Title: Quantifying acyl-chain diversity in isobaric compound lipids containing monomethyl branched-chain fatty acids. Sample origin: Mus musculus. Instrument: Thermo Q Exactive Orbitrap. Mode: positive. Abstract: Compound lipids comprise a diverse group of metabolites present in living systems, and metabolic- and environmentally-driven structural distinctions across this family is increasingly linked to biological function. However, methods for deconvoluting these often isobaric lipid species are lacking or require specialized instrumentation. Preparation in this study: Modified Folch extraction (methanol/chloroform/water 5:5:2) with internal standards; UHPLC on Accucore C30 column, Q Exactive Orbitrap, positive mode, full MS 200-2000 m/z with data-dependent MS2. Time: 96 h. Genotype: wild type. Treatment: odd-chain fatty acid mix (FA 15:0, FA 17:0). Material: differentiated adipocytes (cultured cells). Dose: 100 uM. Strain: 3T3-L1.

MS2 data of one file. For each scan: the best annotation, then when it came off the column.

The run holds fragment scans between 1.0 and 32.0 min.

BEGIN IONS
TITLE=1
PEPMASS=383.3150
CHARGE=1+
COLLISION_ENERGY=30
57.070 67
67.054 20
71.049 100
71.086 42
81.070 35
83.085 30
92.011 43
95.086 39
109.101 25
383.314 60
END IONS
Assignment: Ion formula C23H43O4+; adduct and structure open. Likely class: Glycerolipids. May be an in-source fragment. Eluted at 22.6 min.
Peaks: m/z 383.314 precursor; m/z 109.101 C8H13+; m/z 95.086 C7H11+; m/z 83.085 C6H11+; m/z 81.070 C6H9+; m/z 71.086 C5H11+; m/z 71.049 C4H7O+; m/z 67.054 C5H7+; m/z 57.070 C4H9+

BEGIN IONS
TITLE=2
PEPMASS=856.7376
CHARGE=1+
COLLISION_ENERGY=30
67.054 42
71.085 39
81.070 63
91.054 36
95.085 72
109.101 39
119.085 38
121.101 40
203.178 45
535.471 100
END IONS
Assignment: triacylglycerol; TG 51:5; C54H94O6; [M+NH4]+. Sum composition; the individual chains are not resolved. Eluted at 24.3 min.
Peaks: m/z 535.471 C34H63O4+; m/z 203.178 C15H23+; m/z 121.101 C9H13+; m/z 119.085 C9H11+; m/z 109.101 C8H13+; m/z 95.085 C7H11+; m/z 91.054 C7H7+; m/z 81.070 C6H9+; m/z 71.085 C5H11+; m/z 67.054 C5H7+

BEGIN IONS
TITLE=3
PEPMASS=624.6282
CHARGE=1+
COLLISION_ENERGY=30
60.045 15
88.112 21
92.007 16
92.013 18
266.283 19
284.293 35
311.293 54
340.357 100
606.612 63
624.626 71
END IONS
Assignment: [M+H]+ of Cer 40:0;O2, C40H81NO3. Eluted at 22.6 min.
Peaks: m/z 624.626 precursor; m/z 340.357 C22H46NO+; m/z 311.293 C20H39O2+; m/z 284.293 C18H38NO+; m/z 266.283 C18H36N+; m/z 88.112 C5H14N+; m/z 60.045 C2H6NO+

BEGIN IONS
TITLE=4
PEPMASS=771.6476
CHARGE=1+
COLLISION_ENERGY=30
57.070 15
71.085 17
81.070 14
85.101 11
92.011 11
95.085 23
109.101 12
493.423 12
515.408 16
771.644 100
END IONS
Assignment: Ion formula probably C47H88NaO6+. Eluted at 24.2 min.
Peaks: m/z 771.644 precursor; m/z 515.408 C31H56NaO4+; m/z 493.423 C31H57O4+; m/z 109.101 C8H13+; m/z 95.085 C7H11+; m/z 85.101 C6H13+; m/z 81.070 C6H9+; m/z 71.085 C5H11+; m/z 57.070 C4H9+

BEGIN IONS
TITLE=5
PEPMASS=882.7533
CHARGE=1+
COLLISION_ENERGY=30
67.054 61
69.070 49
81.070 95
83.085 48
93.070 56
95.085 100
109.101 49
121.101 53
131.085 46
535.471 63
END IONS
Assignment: triacylglycerol; TG 53:6; C56H96O6; [M+NH4]+. Eluted at 24.3 min.
Peaks: m/z 535.471 C34H63O4+; m/z 131.085 C10H11+; m/z 121.101 C9H13+; m/z 109.101 C8H13+; m/z 95.085 C7H11+; m/z 93.070 C7H9+; m/z 83.085 C6H11+; m/z 81.070 C6H9+; m/z 69.070 C5H9+; m/z 67.054 C5H7+

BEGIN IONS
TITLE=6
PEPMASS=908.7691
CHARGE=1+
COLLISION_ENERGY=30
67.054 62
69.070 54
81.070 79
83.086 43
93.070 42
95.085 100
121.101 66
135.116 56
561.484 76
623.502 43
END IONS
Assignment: Ion formula C58H102NO6+; adduct and structure open. Eluted at 24.3 min.
Peaks: m/z 623.502 C41H67O4+; m/z 561.484 C36H65O4+; m/z 135.116 C10H15+; m/z 121.101 C9H13+; m/z 95.085 C7H11+; m/z 93.070 C7H9+; m/z 83.086 C6H11+; m/z 81.070 C6H9+; m/z 69.070 C5H9+; m/z 67.054 C5H7+

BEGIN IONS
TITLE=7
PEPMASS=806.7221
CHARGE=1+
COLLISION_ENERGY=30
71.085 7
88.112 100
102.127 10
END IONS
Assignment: Ion formula C50H96NO6+; adduct and structure open. Eluted at 22.9 min.
Peaks: m/z 71.085 C5H11+

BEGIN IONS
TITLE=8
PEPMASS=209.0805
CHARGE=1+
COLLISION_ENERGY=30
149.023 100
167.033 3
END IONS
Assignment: Ion formula C11H13O4+; adduct and structure open. Eluted at 24.3 min.
Peaks: m/z 149.023 C8H5O3+ (loss of C3H8O)

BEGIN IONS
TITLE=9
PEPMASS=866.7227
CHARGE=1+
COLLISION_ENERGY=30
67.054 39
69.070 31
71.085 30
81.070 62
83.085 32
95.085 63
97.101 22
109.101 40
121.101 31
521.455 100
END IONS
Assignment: [M+NH4]+ of TG 52:7, C55H92O6 (rule-based lipid annotation). Eluted at 23.7 min.
Peaks: m/z 521.455 C33H61O4+; m/z 121.101 C9H13+; m/z 109.101 C8H13+; m/z 97.101 C7H13+; m/z 95.085 C7H11+; m/z 83.085 C6H11+; m/z 81.070 C6H9+; m/z 71.085 C5H11+; m/z 69.070 C5H9+; m/z 67.054 C5H7+

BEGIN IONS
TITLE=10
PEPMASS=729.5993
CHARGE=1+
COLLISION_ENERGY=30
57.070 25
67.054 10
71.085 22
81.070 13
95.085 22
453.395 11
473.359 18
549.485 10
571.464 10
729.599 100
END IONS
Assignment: Ion formula probably C44H82NaO6+. Eluted at 23.3 min.
Peaks: m/z 729.599 precursor; m/z 473.359 C28H50NaO4+; m/z 95.085 C7H11+; m/z 81.070 C6H9+; m/z 71.085 C5H11+; m/z 67.054 C5H7+; m/z 57.070 C4H9+

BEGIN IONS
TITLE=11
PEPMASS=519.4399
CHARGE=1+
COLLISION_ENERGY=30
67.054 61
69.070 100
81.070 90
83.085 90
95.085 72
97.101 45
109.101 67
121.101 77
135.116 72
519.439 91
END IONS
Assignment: Ion formula C33H59O4+; adduct and structure open. Eluted at 23.5 min.
Peaks: m/z 519.439 precursor; m/z 135.116 C10H15+; m/z 121.101 C9H13+; m/z 109.101 C8H13+; m/z 97.101 C7H13+; m/z 95.085 C7H11+; m/z 83.085 C6H11+; m/z 81.070 C6H9+; m/z 69.070 C5H9+; m/z 67.054 C5H7+

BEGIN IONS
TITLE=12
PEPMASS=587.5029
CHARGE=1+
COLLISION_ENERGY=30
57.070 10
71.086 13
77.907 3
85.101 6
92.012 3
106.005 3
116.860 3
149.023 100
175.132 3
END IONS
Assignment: Ion formula C38H67O4+; adduct and structure open. Likely class: Benzene and substituted derivatives. Eluted at 23.2 min.
Peaks: m/z 149.023 C8H5O3+; m/z 85.101 C6H13+; m/z 71.086 C5H11+; m/z 57.070 C4H9+

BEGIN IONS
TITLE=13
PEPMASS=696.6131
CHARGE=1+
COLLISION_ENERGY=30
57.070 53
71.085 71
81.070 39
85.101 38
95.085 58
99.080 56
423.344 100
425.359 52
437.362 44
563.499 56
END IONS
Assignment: triacylglycerol; TG 39:1; C42H78O6; [M+NH4]+. Eluted at 22.7 min.
Peaks: m/z 437.362 C27H49O4+; m/z 99.080 C6H11O+; m/z 95.085 C7H11+; m/z 85.101 C6H13+; m/z 81.070 C6H9+; m/z 71.085 C5H11+; m/z 57.070 C4H9+

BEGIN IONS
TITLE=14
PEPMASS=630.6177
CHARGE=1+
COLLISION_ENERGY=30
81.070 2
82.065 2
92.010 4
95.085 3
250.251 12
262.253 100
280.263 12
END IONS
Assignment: Ion formula C42H80NO2+; adduct and structure open. Eluted at 22.6 min.
Peaks: m/z 280.263 C18H34NO+; m/z 262.253 C18H32N+; m/z 250.251 C17H32N+

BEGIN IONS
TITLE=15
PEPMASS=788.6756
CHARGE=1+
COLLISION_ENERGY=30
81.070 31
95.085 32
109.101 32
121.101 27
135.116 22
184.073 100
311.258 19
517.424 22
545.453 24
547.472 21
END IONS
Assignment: Level 3: TG 46:4 | C49H86O6 | [M+NH4]+. Only the total of carbons and double bonds is known. Eluted at 23.0 min.
Peaks: m/z 547.472 C35H63O4+; m/z 517.424 C33H57O4+; m/z 311.258 C19H35O3+; m/z 135.116 C10H15+; m/z 121.101 C9H13+; m/z 109.101 C8H13+; m/z 95.085 C7H11+; m/z 81.070 C6H9+

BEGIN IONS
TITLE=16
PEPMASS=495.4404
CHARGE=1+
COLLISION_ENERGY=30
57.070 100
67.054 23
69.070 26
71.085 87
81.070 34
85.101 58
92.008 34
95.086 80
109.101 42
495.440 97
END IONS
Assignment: Ion formula C31H59O4+; adduct and structure open. Eluted at 24.5 min.
Peaks: m/z 495.440 precursor; m/z 109.101 C8H13+; m/z 95.086 C7H11+; m/z 85.101 C6H13+; m/z 81.070 C6H9+; m/z 71.085 C5H11+; m/z 69.070 C5H9+; m/z 67.054 C5H7+; m/z 57.070 C4H9+

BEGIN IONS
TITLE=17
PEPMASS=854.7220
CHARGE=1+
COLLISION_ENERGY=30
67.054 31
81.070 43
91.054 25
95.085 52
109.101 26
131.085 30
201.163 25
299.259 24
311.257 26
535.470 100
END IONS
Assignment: Ion formula probably C54H96NO6+. Eluted at 23.9 min.
Peaks: m/z 535.470 C34H63O4+; m/z 311.257 C19H35O3+; m/z 201.163 C15H21+; m/z 131.085 C10H11+; m/z 109.101 C8H13+; m/z 95.085 C7H11+; m/z 91.054 C7H7+; m/z 81.070 C6H9+; m/z 67.054 C5H7+

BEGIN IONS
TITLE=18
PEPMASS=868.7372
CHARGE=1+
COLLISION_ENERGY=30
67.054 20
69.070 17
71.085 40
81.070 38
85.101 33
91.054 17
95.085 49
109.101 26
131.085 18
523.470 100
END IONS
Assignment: triacylglycerol; TG 52:6; C55H94O6; [M+NH4]+. Eluted at 24.4 min.
Peaks: m/z 523.470 C33H63O4+; m/z 131.085 C10H11+; m/z 109.101 C8H13+; m/z 95.085 C7H11+; m/z 91.054 C7H7+; m/z 85.101 C6H13+; m/z 81.070 C6H9+; m/z 71.085 C5H11+; m/z 69.070 C5H9+; m/z 67.054 C5H7+

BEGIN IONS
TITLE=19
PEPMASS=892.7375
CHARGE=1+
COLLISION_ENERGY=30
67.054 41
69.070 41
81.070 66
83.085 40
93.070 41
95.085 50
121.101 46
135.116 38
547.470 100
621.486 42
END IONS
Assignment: [M+NH4]+ of TG 54:8, C57H94O6 (rule-based lipid annotation). Only the total of carbons and double bonds is known. Eluted at 23.8 min.
Peaks: m/z 621.486 C41H65O4+; m/z 547.470 C35H63O4+; m/z 135.116 C10H15+; m/z 121.101 C9H13+; m/z 95.085 C7H11+; m/z 93.070 C7H9+; m/z 83.085 C6H11+; m/z 81.070 C6H9+; m/z 69.070 C5H9+; m/z 67.054 C5H7+

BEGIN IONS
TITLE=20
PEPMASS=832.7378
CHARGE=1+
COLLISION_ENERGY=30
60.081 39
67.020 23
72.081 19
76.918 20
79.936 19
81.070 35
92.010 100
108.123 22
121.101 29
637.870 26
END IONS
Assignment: Ion formula C52H98NO6+; adduct and structure open. Eluted at 23.8 min.
Peaks: m/z 121.101 C9H13+; m/z 81.070 C6H9+

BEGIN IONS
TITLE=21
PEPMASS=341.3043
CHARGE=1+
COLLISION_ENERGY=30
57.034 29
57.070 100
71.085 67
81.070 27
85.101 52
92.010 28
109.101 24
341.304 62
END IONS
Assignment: Ion formula C21H41O3+; adduct and structure open. Eluted at 22.9 min.
Peaks: m/z 341.304 precursor; m/z 109.101 C8H13+; m/z 85.101 C6H13+; m/z 81.070 C6H9+; m/z 71.085 C5H11+; m/z 57.070 C4H9+; m/z 57.034 C3H5O+

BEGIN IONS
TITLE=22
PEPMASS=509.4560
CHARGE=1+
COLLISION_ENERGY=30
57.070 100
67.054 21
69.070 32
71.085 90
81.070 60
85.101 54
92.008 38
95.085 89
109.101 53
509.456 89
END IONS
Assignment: Ion formula C32H61O4+; adduct and structure open. Eluted at 24.4 min.
Peaks: m/z 509.456 precursor; m/z 109.101 C8H13+; m/z 95.085 C7H11+; m/z 85.101 C6H13+; m/z 81.070 C6H9+; m/z 71.085 C5H11+; m/z 69.070 C5H9+; m/z 67.054 C5H7+; m/z 57.070 C4H9+

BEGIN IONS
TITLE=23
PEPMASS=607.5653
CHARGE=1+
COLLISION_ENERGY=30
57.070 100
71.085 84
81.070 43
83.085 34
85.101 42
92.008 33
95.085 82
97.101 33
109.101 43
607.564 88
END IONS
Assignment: Ion formula C39H75O4+; adduct and structure open. Likely class: Glycerolipids. Eluted at 22.9 min.
Peaks: m/z 607.564 precursor; m/z 109.101 C8H13+; m/z 97.101 C7H13+; m/z 95.085 C7H11+; m/z 85.101 C6H13+; m/z 83.085 C6H11+; m/z 81.070 C6H9+; m/z 71.085 C5H11+; m/z 57.070 C4H9+

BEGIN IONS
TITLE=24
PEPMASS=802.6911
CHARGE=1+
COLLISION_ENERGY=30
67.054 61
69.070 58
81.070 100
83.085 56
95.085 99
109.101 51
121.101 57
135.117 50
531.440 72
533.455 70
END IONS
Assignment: [M+NH4]+ of TG 47:4, C50H88O6 (rule-based lipid annotation). Eluted at 23.4 min.
Peaks: m/z 533.455 C34H61O4+; m/z 531.440 C34H59O4+; m/z 135.117 C10H15+; m/z 121.101 C9H13+; m/z 109.101 C8H13+; m/z 95.085 C7H11+; m/z 83.085 C6H11+; m/z 81.070 C6H9+; m/z 69.070 C5H9+; m/z 67.054 C5H7+

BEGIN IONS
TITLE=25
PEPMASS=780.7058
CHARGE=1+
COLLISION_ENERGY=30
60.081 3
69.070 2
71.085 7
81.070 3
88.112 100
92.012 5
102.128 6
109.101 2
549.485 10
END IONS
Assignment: Ion formula C48H94NO6+; adduct and structure open. Likely class: Glycerolipids. Eluted at 23.0 min.
Peaks: m/z 549.485 C35H65O4+; m/z 71.085 C5H11+

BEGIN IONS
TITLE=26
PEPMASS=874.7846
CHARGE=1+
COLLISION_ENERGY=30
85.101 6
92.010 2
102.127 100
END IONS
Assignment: Ion formula C55H104NO6+; adduct and structure open. Eluted at 23.5 min.
Peaks: m/z 85.101 C6H13+

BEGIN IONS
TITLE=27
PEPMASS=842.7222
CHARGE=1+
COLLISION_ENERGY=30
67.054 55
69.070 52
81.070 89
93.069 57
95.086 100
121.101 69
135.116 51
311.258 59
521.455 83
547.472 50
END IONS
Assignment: [M+NH4]+ of TG 50:5, C53H92O6 (rule-based lipid annotation). Eluted at 23.9 min.
Peaks: m/z 547.472 C35H63O4+; m/z 521.455 C33H61O4+; m/z 311.258 C19H35O3+; m/z 135.116 C10H15+; m/z 121.101 C9H13+; m/z 95.086 C7H11+; m/z 93.069 C7H9+; m/z 81.070 C6H9+; m/z 69.070 C5H9+; m/z 67.054 C5H7+

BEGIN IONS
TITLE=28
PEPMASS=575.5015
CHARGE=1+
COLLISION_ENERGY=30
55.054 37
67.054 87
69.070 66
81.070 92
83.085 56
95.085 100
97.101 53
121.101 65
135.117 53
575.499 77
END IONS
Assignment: Ion formula C37H67O4+; adduct and structure open. Eluted at 24.1 min.
Peaks: m/z 575.499 precursor; m/z 135.117 C10H15+; m/z 121.101 C9H13+; m/z 97.101 C7H13+; m/z 95.085 C7H11+; m/z 83.085 C6H11+; m/z 81.070 C6H9+; m/z 69.070 C5H9+; m/z 67.054 C5H7+; m/z 55.054 C4H7+

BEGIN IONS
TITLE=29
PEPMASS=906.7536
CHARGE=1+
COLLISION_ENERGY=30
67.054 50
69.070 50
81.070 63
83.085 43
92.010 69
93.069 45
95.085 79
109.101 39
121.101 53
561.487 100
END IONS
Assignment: Ion formula C58H100NO6+; adduct and structure open. Eluted at 24.1 min.
Peaks: m/z 561.487 C36H65O4+; m/z 121.101 C9H13+; m/z 109.101 C8H13+; m/z 95.085 C7H11+; m/z 93.069 C7H9+; m/z 83.085 C6H11+; m/z 81.070 C6H9+; m/z 69.070 C5H9+; m/z 67.054 C5H7+
